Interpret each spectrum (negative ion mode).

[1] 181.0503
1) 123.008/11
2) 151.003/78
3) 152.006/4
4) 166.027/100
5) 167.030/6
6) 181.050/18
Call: [M-H]- of Syringaldehyde (C9H10O4); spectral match. COc1cc(C=O)cc(OC)c1O. CE 27.5.
Peaks: 166.027: C8H6O4-• | 181.050: precursor

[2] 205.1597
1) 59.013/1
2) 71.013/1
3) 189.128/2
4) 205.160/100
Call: Likely formula C14H22O ([M-H]-, ion C14H21O-). Class: Benzene and substituted derivatives. Estimated probability 0.96. CE 27.5.
Possible structures for C14H22O [M-H]- (probability): 2,6-Di-tert-butylphenol, CC(C)(C)c1cccc(C(C)(C)C)c1O: 0.30 | 2,4-di-tert-Butylphenol, CC(C)(C)c1ccc(O)c(C(C)(C)C)c1: 0.10 | 2,5-Di-tert-butylphenol, CC(C)(C)c1ccc(C(C)(C)C)c(O)c1: 0.08 | 3,5-Di-tert-butylphenol, CC(C)(C)c1cc(O)cc(C(C)(C)C)c1: 0.04 | 3,4-ditert-butylphenol, CC(C)(C)c1ccc(O)cc1C(C)(C)C: 0.04 | other: 0.44
Peaks: 189.128: C13H17O- | 205.160: precursor

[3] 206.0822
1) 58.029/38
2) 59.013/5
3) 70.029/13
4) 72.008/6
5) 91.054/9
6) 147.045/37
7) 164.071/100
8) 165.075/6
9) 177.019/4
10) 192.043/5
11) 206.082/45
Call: [M-H]- of N-acetylphenylalanine (C11H13NO3); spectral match. CC(=O)NC(Cc1ccccc1)C(=O)O. CE 27.5.
Peaks: 147.045: C9H7O2- from *C(Cc1ccccc1)C(=O)O | 164.071: C9H10NO2- | 206.082: precursor

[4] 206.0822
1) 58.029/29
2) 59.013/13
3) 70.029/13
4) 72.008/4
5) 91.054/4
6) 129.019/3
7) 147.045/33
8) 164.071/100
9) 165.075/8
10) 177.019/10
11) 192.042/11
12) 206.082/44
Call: [M-H]- of N-acetylphenylalanine (C11H13NO3); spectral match. CC(=O)NC(Cc1ccccc1)C(=O)O No standard was run, so an isomer is possible. CE 27.5.
Peaks: 147.045: C9H7O2- from *C(Cc1ccccc1)C(=O)O | 164.071: C9H10NO2- | 206.082: precursor

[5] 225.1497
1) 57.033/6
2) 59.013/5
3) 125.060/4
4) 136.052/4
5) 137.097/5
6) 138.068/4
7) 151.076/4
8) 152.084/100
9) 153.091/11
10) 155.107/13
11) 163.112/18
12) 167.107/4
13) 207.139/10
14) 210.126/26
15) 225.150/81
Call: Composition C13H21O3-; not identified further. Estimated probability 1.00. CE 27.5.
Peaks: 125.060: C7H9O2- | 137.097: C9H13O- | 151.076: C9H11O2- | 152.084: C9H12O2-• | 155.107: C9H15O2- | 163.112: C11H15O- | 207.139: C13H19O2- | 210.126: C12H18O3-• | 225.150: precursor

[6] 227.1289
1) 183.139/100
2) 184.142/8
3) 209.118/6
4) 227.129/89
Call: Composition C12H19O4-; not identified further. Estimated probability 1.00. CE 27.5.
Peaks: 183.139: C11H19O2- | 209.118: C12H17O3- | 227.129: precursor

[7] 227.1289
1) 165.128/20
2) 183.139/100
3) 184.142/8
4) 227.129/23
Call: Composition C12H19O4-; not identified further. Estimated probability 1.00. CE 27.5.
Peaks: 165.128: C11H17O- | 183.139: C11H19O2- | 227.129: precursor

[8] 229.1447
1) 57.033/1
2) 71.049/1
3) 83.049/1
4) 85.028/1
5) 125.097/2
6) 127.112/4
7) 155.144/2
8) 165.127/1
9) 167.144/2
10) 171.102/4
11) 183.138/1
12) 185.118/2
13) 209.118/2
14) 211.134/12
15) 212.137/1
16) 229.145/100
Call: Composition C12H21O4-; not identified further. Estimated probability 1.00. CE 27.5.
Peaks: 125.097: C8H13O- | 127.112: C8H15O- | 155.144: C10H19O- | 167.144: C11H19O- | 171.102: C9H15O3- | 183.138: C11H19O2- | 185.118: C10H17O3- | 211.134: C12H19O3- | 229.145: precursor

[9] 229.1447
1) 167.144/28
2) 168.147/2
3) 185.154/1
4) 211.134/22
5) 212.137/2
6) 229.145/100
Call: Neutral formula C12H22O4 ([M-H]-); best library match Dodecanedioic acid, SMILES O=C(O)CCCCCCCCCCC(=O)O. Branching and double-bond position are not determined by this spectrum. CE 27.5.
Peaks: 167.144: C11H19O- | 185.154: C11H21O2- | 211.134: C12H19O3- | 229.145: precursor

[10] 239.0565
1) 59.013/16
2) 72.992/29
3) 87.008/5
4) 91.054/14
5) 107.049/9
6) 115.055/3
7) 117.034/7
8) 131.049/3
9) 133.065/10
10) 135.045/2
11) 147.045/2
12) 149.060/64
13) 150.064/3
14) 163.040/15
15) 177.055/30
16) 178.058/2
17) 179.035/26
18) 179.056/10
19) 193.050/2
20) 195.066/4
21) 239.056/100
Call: Composition C11H11O6-; not identified further. Estimated probability 1.00. CE 27.5.
Peaks: 115.055: C9H7- | 117.034: C8H5O- | 131.049: C9H7O- | 133.065: C9H9O- | 149.060: C9H9O2- | 163.040: C9H7O3- | 177.055: C10H9O3- | 179.035: C9H7O4- | 195.066: C10H11O4- | 239.056: precursor

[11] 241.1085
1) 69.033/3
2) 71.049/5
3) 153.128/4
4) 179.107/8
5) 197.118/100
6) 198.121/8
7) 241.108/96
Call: Likely formula C12H18O5 ([M-H]-, ion C12H17O5-). Estimated probability 1.00. CE 27.5.
Peaks: 179.107: C11H15O2- | 197.118: C11H17O3- | 241.108: precursor

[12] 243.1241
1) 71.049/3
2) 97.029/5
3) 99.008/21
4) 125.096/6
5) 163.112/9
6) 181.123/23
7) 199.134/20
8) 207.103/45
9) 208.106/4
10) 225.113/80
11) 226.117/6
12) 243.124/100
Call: Level 2: 4-Oxododecanedioic acid | C12H20O5 | [M-H]- | O=C(O)CCCCCCCC(=O)CCC(=O)O. CE 27.5.
Peaks: 125.096: C8H13O- | 163.112: C11H15O- | 181.123: C11H17O2- | 199.134: C11H19O3- | 207.103: C12H15O3- | 225.113: C12H17O4- | 243.124: precursor

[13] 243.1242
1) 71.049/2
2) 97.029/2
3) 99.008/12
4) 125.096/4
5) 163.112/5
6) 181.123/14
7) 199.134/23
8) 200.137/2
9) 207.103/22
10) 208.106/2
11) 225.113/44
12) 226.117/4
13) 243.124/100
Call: Neutral formula C12H20O5 ([M-H]-); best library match 4-Oxododecanedioic acid, SMILES O=C(O)CCCCCCCC(=O)CCC(=O)O. In shorthand, FA 12:2;O3. CE 27.5.
Peaks: 125.096: C8H13O- | 163.112: C11H15O- | 181.123: C11H17O2- | 199.134: C11H19O3- | 207.103: C12H15O3- | 225.113: C12H17O4- | 243.124: precursor

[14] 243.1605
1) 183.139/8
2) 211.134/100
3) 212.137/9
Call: Likely formula C13H24O4 ([M-H]-, ion C13H23O4-). Estimated probability 0.98. CE 27.5.
Possible structures for C13H24O4 [M-H]- (probability): 12-methoxy-12-oxododecanoic acid, COC(=O)CCCCCCCCCCC(=O)O: 0.20 | other: 0.80
Peaks: 183.139: C11H19O2- | 211.134: C12H19O3-

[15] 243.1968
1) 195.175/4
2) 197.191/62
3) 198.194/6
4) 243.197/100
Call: Composition C14H27O3-; not identified further. Class: Fatty Acyls. Estimated probability 1.00. CE 27.5.
Peaks: 195.175: C13H23O- | 197.191: C13H25O- | 243.197: precursor

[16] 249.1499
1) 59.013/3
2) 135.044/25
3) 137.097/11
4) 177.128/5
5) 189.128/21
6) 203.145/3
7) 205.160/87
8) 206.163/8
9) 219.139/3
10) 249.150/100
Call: Composition C15H21O3-; not identified further. Estimated probability 1.00. CE 27.5.
Peaks: 135.044: C8H7O2- | 137.097: C9H13O- | 177.128: C12H17O- | 189.128: C13H17O- | 205.160: C14H21O- | 249.150: precursor

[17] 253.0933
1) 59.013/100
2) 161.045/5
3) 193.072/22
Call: No confident match or formula. CE 27.5.

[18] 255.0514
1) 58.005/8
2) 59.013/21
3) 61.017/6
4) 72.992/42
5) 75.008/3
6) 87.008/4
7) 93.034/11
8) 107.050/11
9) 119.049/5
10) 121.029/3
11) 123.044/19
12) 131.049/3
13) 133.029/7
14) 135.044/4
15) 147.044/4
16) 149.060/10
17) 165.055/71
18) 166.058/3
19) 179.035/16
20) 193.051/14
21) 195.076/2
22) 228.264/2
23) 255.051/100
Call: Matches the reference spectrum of Piscidic Acid. Formula C11H12O7, ion [M-H]-, structure c1cc(O)ccc1CC(O)(C(=O)O)C(O)C(=O)O. CE 27.5.
Peaks: 93.034: C6H5O- from *c1ccc(O)cc1 | 107.050: C7H7O- from *Cc1ccc(O)cc1 | 121.029: C7H5O2- | 123.044: C7H7O2- | 131.049: C9H7O- | 149.060: C9H9O2- | 165.055: C9H9O3- | 179.035: C9H7O4- from *C(O)(Cc1ccc(O)cc1)C(=O)O | 193.051: C10H9O4- | 255.051: precursor

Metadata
Species named by the depositors: Ormosia hosiei
Mass spectrometer: Q Exactive
Study: Reference metabolome of Ormosia hosiei, several tissues, redundant spectra removed
